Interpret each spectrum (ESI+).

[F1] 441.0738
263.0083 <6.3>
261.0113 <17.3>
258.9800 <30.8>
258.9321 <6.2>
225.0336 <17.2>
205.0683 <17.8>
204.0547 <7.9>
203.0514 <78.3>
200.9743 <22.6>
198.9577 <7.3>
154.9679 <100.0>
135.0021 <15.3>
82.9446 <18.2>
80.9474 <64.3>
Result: Unassigned. Retention time: 0.3 min.

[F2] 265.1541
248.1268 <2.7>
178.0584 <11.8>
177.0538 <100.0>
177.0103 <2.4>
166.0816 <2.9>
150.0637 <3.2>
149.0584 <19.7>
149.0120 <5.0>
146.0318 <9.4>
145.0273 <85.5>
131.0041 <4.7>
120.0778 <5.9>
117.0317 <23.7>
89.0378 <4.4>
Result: [M+H]+, C14H20N2O3, COc1cc(C=CC(=O)NCCCCN)ccc1O, Feruloylputrescine [level 2]. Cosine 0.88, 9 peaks. Retention time: 2.2 min.
Peak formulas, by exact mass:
- m/z 248.1268 C14H18NO3+ (NH3 lost)
- m/z 177.0538 C10H9O3+ feruloyl acylium
- m/z 149.0584 C9H9O2+
- m/z 145.0273 C9H5O2+
- m/z 89.0378 C7H5+

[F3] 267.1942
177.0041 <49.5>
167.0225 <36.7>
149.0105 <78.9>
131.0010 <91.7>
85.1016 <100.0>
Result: No annotation. Retention time: 8.0 min.

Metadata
Source given for the study: food metagenome
Mass spectrometer: maXis
Extract: ethanol-water (9:1)
Method: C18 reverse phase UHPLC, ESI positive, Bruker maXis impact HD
Food category: beverage_nonalcoholic
Material: beverage
Setting: liquid
Study: GFOP - Food - Beverage - Data set 1
Tags: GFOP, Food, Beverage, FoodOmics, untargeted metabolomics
